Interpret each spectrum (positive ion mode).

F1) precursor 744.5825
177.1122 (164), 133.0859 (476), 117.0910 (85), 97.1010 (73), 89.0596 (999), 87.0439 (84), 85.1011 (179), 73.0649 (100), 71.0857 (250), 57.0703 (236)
Likely formula C38H78O12 ([M+NH4]+, ion C38H82NO12+). (p = 0.99). RT 348 s.
Peak formulas, by exact mass: m/z 57.0703 C4H9+; m/z 71.0857 C5H11+; m/z 73.0649 C4H9O+; m/z 85.1011 C6H13+; m/z 87.0439 C4H7O2+; m/z 89.0596 C4H9O2+; m/z 97.1010 C7H13+; m/z 117.0910 C6H13O2+; m/z 133.0859 C6H13O3+; m/z 177.1122 C8H17O4+
Chance of each structure for C38H78O12 [M+NH4]+: CCCCCCCCCCCCCCCCOCCOCCOCCOCCOCCOCCOCCOCCOCCOCCOCCO: 0.44; not listed: 0.56

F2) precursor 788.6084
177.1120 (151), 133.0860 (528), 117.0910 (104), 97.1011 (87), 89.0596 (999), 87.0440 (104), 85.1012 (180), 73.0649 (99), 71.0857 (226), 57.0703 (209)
Likely formula C40H82O13 ([M+NH4]+, ion C40H86NO13+). (p = 0.99). RT 348 s.
Peak formulas, by exact mass: m/z 57.0703 C4H9+; m/z 71.0857 C5H11+; m/z 73.0649 C4H9O+; m/z 85.1012 C6H13+; m/z 87.0440 C4H7O2+; m/z 89.0596 C4H9O2+; m/z 97.1011 C7H13+; m/z 117.0910 C6H13O2+; m/z 133.0860 C6H13O3+; m/z 177.1120 C8H17O4+
Chance of each structure for C40H82O13 [M+NH4]+: CCCCCCCCCCCCCCCCOCCOCCOCCOCCOCCOCCOCCOCCOCCOCCOCCOCCO: 0.30; not listed: 0.70

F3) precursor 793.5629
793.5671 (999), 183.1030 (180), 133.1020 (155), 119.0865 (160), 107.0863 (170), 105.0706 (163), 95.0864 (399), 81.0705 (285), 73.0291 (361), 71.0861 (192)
Likely formula C40H82O13 ([M+Na]+, ion C40H82NaO13+). Another ion of the same compound would help confirm this. (p = 0.92). RT 348 s.
Peak formulas, by exact mass: m/z 71.0861 C5H11+; m/z 73.0291 C3H5O2+; m/z 81.0705 C6H9+; m/z 95.0864 C7H11+; m/z 105.0706 C8H9+; m/z 107.0863 C8H11+; m/z 119.0865 C9H11+; m/z 133.1020 C10H13+; m/z 183.1030 C10H15O3+; m/z 793.5671 C40H82NaO13+ (precursor)

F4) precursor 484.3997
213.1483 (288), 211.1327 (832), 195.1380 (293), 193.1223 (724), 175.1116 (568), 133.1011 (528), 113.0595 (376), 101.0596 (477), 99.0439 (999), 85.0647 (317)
Likely formula C28H50O5 ([M+NH4]+, ion C28H54NO5+). (p = 0.95). RT 353 s.
Peak formulas, by exact mass: m/z 85.0647 C5H9O+; m/z 99.0439 C5H7O2+; m/z 101.0596 C5H9O2+; m/z 113.0595 C6H9O2+; m/z 133.1011 C10H13+; m/z 175.1116 C12H15O+; m/z 193.1223 C12H17O2+; m/z 195.1380 C12H19O2+; m/z 211.1327 C12H19O3+; m/z 213.1483 C12H21O3+

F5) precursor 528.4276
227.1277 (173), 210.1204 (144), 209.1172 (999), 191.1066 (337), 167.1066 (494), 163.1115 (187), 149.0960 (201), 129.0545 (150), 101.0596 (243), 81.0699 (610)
Likely formula C30H54O6 ([M+NH4]+, ion C30H58NO6+). (p = 0.96). RT 355 s.
Peak formulas, by exact mass: m/z 81.0699 C6H9+; m/z 101.0596 C5H9O2+; m/z 129.0545 C6H9O3+; m/z 163.1115 C11H15O+; m/z 167.1066 C10H15O2+; m/z 191.1066 C12H15O2+; m/z 209.1172 C12H17O3+; m/z 227.1277 C12H19O4+

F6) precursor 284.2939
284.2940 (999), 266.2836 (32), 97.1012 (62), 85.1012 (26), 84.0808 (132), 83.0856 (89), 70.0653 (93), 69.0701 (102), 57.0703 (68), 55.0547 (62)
Likely formula C18H37NO ([M+H]+, ion C18H38NO+). (p = 0.90). RT 357 s.
Peak formulas, by exact mass: m/z 55.0547 C4H7+; m/z 57.0703 C4H9+; m/z 69.0701 C5H9+; m/z 70.0653 C4H8N+; m/z 83.0856 C6H11+; m/z 84.0808 C5H10N+; m/z 85.1012 C6H13+ (C12H25NO lost); m/z 97.1012 C7H13+ (C11H25NO lost); m/z 266.2836 C18H36N+ (H2O lost); m/z 284.2940 C18H38NO+ (precursor)
Chance of each structure for C18H37NO [M+H]+: N-octadecylidenehydroxylamine, CCCCCCCCCCCCCCCCCC=NO: 0.18; not listed: 0.82

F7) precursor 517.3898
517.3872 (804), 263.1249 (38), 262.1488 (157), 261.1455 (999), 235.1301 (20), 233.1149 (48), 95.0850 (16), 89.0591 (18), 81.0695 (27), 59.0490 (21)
Likely formula C30H54O5 ([M+Na]+, ion C30H54NaO5+). (p = 0.99). RT 357 s.
Peak formulas, by exact mass: m/z 233.1149 C12H18NaO3+; m/z 261.1455 C14H22NaO3+; m/z 517.3872 C30H54NaO5+ (precursor)

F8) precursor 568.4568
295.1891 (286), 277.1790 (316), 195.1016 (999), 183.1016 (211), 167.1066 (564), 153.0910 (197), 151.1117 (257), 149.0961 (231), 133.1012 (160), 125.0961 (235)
Likely formula C33H58O6 ([M+NH4]+, ion C33H62NO6+). (p = 0.98). RT 362 s.
Peak formulas, by exact mass: m/z 133.1012 C10H13+; m/z 151.1117 C10H15O+; m/z 153.0910 C9H13O2+; m/z 167.1066 C10H15O2+; m/z 183.1016 C10H15O3+; m/z 195.1016 C11H15O3+; m/z 277.1790 C17H25O3+; m/z 295.1891 C17H27O4+

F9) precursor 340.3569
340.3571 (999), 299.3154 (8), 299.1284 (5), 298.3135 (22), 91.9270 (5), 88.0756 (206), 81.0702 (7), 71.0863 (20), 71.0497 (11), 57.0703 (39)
Likely formula C22H45NO ([M+H]+, ion C22H46NO+). (p = 0.99). RT 364 s.
Peak formulas, by exact mass: m/z 57.0703 C4H9+; m/z 71.0497 C4H7O+; m/z 71.0863 C5H11+; m/z 88.0756 C4H10NO+; m/z 340.3571 C22H46NO+ (precursor)
Chance of each structure for C22H45NO [M+H]+: N-octadecylbutanamide, CCCCCCCCCCCCCCCCCCNC(=O)CCC: 0.47; 2-methyl-N-octadecylpropanamide, CCCCCCCCCCCCCCCCCCNC(=O)C(C)C: 0.04; not listed: 0.49

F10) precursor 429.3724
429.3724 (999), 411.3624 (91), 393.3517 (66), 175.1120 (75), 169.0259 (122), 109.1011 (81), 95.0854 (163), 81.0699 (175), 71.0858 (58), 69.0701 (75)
Likely formula C29H48O2 ([M+H]+, ion C29H49O2+). Likely class: Steroids and steroid derivatives. (p = 0.96). RT 366 s.
Peak formulas, by exact mass: m/z 69.0701 C5H9+; m/z 71.0858 C5H11+; m/z 81.0699 C6H9+; m/z 95.0854 C7H11+; m/z 109.1011 C8H13+; m/z 175.1120 C12H15O+; m/z 393.3517 C29H45+ (2 H2O lost); m/z 411.3624 C29H47O+ (H2O lost); m/z 429.3724 C29H49O2+ (precursor)
Chance of each structure for C29H48O2 [M+H]+: CCC(CCC(C)C1CCC2C3C(=O)C=C4CC(O)CCC4(C)C3CCC12C)C(C)C: 0.46; Stigmastane-3,6-dione, CCC(CCC(C)C1CCC2C3CC(=O)C4CC(=O)CCC4(C)C3CCC12C)C(C)C: 0.08; CCC(CCC(C)C1CCC2C3C(C=O)=C4CC(O)CCC4(C)C3CCC12C)C(C)C: 0.04; CCC(CCC(C)C1CCC2C3C(=O)C(=O)C4CCCCC4(C)C3CCC12C)C(C)C: 0.03; not listed: 0.39

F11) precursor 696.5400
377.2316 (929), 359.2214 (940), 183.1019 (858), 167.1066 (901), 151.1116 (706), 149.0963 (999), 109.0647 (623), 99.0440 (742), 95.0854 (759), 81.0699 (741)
[M+H]+ of HexCer 34:3;O2, C40H73NO8 (rule-based lipid annotation). RT 375 s.
Peak formulas, by exact mass: m/z 81.0699 C6H9+; m/z 95.0854 C7H11+; m/z 99.0440 C5H7O2+; m/z 109.0647 C7H9O+; m/z 151.1116 C10H15O+; m/z 167.1066 C10H15O2+; m/z 183.1019 C10H15O3+; m/z 359.2214 C22H31O4+; m/z 377.2316 C22H33O5+

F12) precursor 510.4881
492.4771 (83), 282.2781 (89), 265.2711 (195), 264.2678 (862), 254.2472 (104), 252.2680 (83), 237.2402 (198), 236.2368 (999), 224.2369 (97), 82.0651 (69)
Fragments are those of a ceramide. Mass fits Cer 32:1;O2, C32H63NO3, as [M+H]+. RT 391 s.
Peak formulas, by exact mass: m/z 82.0651 C5H8N+; m/z 224.2369 C15H30N+; m/z 236.2368 C16H30N+; m/z 252.2680 C17H34N+; m/z 254.2472 C16H32NO+; m/z 264.2678 C18H34N+; m/z 282.2781 C18H36NO+; m/z 492.4771 C32H62NO2+ (H2O lost)

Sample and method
Organism: Homo sapiens
Instrument: Q Exactive
Preparation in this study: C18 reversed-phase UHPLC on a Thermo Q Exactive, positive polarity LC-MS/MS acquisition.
Run details: material: feces; method: C18 RP-UHPLC, positive mode, Q Exactive
Dataset: ONR HumanStudy
Repository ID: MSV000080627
